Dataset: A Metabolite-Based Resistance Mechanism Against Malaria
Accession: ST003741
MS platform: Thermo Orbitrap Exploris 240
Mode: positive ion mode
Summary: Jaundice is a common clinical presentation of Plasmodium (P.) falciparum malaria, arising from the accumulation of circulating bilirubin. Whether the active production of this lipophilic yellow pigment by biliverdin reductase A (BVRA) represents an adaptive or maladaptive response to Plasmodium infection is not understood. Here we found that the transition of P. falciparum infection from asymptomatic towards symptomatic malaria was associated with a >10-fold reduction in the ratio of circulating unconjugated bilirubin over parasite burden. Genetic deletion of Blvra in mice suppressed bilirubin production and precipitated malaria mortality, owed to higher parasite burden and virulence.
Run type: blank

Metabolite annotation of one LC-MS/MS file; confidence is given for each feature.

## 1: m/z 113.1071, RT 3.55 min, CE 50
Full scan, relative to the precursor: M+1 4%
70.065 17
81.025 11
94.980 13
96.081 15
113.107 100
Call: Composition C6H13N2+; not identified further.
Peak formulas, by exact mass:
- 113.107: C6H13N2+ precursor
- 96.081: C6H10N+
- 70.065: C4H8N+

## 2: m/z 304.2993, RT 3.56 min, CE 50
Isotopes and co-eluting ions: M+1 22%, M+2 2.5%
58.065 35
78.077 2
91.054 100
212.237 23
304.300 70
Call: Composition C21H38N+; not identified further. Class: Benzene and substituted derivatives.
Peak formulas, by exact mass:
- 304.300: C21H38N+ precursor
- 212.237: C14H30N+
- 91.054: C7H7+
- 58.065: C3H8N+

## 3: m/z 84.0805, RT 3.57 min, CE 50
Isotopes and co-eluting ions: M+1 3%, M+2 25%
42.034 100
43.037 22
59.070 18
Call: Composition C5H10N+; not identified further. Possibly formed in the source.
Peak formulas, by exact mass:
- 42.034: C2H4N+

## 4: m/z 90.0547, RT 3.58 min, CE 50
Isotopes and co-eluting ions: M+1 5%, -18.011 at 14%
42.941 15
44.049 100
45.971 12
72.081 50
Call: C3H8NO2+; most likely C3H7NO2 as [M+H]+. No structure assigned. Class: Carboxylic acids and derivatives.
Peak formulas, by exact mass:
- 44.049: C2H6N+
Structure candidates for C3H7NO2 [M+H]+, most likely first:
- Alanine, CC(N)C(=O)O, p=19%
- Sarcosine, CNCC(=O)O, p=6%
- none of these, p=75%

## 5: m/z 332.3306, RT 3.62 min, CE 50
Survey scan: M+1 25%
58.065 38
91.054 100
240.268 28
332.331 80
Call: Composition C23H42N+; not identified further. Class: Benzene and substituted derivatives.
Peak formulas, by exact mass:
- 332.331: C23H42N+ precursor
- 240.268: C16H34N+
- 91.054: C7H7+
- 58.065: C3H8N+

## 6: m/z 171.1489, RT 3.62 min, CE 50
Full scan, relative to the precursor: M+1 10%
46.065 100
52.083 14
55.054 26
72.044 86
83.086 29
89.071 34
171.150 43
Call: 3-Cyclohexyl-1,1-dimethylurea, CN(C)C(=O)NC1CCCCC1; C9H18N2O, [M+H]+. No standard was run. Class: Organic carbonic acids and derivatives.
Peak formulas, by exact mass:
- 171.150: C9H19N2O+ precursor
- 89.071: C3H9N2O+
- 83.086: C6H11+ from *C1CCCCC1
- 72.044: C3H6NO+
- 55.054: C4H7+
- 46.065: C2H8N+
Structure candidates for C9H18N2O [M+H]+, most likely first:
- 3-Cyclohexyl-1,1-dimethylurea, CN(C)C(=O)NC1CCCCC1, p=92%
- none of these, p=8%

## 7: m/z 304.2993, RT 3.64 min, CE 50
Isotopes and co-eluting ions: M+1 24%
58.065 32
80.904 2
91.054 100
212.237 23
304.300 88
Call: Composition C21H38N+; not identified further. Class: Benzene and substituted derivatives.
Peak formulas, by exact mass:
- 304.300: C21H38N+ precursor
- 212.237: C14H30N+
- 91.054: C7H7+
- 58.065: C3H8N+

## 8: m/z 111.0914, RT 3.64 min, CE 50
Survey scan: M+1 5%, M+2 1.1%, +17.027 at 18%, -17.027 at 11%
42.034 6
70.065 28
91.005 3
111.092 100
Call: Composition C6H11N2+; not identified further.
Peak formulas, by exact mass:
- 111.092: C6H11N2+ precursor
- 70.065: C4H8N+
- 42.034: C2H4N+

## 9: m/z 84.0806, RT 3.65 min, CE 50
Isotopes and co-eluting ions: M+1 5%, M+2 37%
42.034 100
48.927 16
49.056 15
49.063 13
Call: Composition C5H10N+; not identified further. Possibly formed in the source.
Peak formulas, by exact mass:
- 42.034: C2H4N+

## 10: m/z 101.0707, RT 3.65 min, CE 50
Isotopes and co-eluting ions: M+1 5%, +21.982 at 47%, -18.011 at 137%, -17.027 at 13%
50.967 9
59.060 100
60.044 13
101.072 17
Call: Composition C4H9N2O+; not identified further.
Peak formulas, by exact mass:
- 101.072: C4H9N2O+ precursor
- 60.044: C2H6NO+
- 59.060: C2H7N2+

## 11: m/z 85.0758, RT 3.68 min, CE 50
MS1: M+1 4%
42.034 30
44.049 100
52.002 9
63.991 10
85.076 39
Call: Composition C4H9N2+; not identified further.
Peak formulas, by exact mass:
- 85.076: C4H9N2+ precursor
- 44.049: C2H6N+
- 42.034: C2H4N+

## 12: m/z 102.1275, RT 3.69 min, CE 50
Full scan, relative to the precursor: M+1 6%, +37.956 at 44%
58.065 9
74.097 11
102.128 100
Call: C6H16N+; most likely C6H15N as [M+H]+. No structure assigned. Class: Organonitrogen compounds.
Peak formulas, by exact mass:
- 102.128: C6H16N+ precursor
- 74.097: C4H12N+
- 58.065: C3H8N+
Structure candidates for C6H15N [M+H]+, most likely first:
- Triethylamine, CCN(CC)CC, p=45%
- none of these, p=55%

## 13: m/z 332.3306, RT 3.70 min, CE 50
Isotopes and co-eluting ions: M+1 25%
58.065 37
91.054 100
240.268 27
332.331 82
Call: Composition C23H42N+; not identified further. Class: Benzene and substituted derivatives.
Peak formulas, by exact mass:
- 332.331: C23H42N+ precursor
- 240.268: C16H34N+
- 91.054: C7H7+
- 58.065: C3H8N+

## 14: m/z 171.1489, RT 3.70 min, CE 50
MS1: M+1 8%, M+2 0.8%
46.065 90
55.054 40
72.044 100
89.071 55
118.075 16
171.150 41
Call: C9H19N2O+; most likely C9H18N2O as [M+H]+. No structure assigned. Class: Organic carbonic acids and derivatives.
Peak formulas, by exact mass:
- 171.150: C9H19N2O+ precursor
- 89.071: C3H9N2O+
- 72.044: C3H6NO+
- 55.054: C4H7+
- 46.065: C2H8N+
Structure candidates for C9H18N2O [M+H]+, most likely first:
- 3-Cyclohexyl-1,1-dimethylurea, CN(C)C(=O)NC1CCCCC1, p=19%
- none of these, p=81%

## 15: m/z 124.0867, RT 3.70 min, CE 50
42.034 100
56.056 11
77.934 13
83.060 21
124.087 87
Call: C6H10N3+; most likely C6H9N3 as [M+H]+. No structure assigned.
Peak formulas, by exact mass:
- 124.087: C6H10N3+ precursor
- 83.060: C4H7N2+
- 42.034: C2H4N+

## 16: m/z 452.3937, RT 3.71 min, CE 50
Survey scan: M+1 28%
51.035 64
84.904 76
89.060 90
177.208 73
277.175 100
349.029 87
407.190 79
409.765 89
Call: Unknown.

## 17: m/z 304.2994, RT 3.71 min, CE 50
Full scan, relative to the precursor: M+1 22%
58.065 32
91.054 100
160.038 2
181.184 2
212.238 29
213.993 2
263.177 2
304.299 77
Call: Composition C21H38N+; not identified further. Class: Benzene and substituted derivatives.
Peak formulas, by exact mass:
- 304.299: C21H38N+ precursor
- 212.238: C14H30N+
- 91.054: C7H7+
- 58.065: C3H8N+

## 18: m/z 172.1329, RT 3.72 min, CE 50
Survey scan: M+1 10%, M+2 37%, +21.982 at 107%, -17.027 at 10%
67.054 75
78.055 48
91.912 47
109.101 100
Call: Composition C9H18NO2+; not identified further.
Peak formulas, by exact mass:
- 109.101: C8H13+
- 78.055: C2H8NO2+
- 67.054: C5H7+
Structure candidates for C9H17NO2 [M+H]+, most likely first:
- 1-Amino-4-ethylcyclohexanecarboxylic acid, CCC1CCC(N)(C(=O)O)CC1, p=18%
- gabapentin, NCC1(CC(=O)O)CCCCC1, p=4%
- none of these, p=78%

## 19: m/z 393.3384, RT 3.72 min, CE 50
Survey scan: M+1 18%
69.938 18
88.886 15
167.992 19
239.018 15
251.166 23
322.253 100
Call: Unknown.

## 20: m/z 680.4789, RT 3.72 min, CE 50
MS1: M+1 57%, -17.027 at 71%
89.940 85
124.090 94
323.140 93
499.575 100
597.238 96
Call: Unassigned.

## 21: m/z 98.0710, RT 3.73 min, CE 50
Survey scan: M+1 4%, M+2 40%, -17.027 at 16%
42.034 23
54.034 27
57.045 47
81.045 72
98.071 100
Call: Composition C4H8N3+; not identified further.
Peak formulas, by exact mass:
- 98.071: C4H8N3+ precursor
- 81.045: C4H5N2+
- 57.045: C2H5N2+
- 54.034: C3H4N+
- 42.034: C2H4N+

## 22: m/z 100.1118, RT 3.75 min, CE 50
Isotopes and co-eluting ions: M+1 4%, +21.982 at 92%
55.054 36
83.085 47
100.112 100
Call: Composition C6H14N+; not identified further.
Peak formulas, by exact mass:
- 100.112: C6H14N+ precursor
- 83.085: C6H11+
- 55.054: C4H7+

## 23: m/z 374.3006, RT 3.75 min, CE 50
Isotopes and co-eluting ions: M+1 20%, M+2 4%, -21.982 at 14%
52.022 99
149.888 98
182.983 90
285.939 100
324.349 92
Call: Unassigned.

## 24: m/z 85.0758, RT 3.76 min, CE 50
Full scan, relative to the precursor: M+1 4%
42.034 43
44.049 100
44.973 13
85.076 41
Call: Composition C4H9N2+; not identified further.
Peak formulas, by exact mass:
- 85.076: C4H9N2+ precursor
- 44.049: C2H6N+
- 42.034: C2H4N+

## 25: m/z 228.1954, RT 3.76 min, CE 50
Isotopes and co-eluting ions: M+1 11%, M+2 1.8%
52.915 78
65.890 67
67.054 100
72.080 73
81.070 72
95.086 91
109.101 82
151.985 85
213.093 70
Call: Composition C13H26NO2+; not identified further.
Peak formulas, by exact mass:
- 109.101: C8H13+
- 95.086: C7H11+
- 81.070: C6H9+
- 72.080: C4H10N+
- 67.054: C5H7+
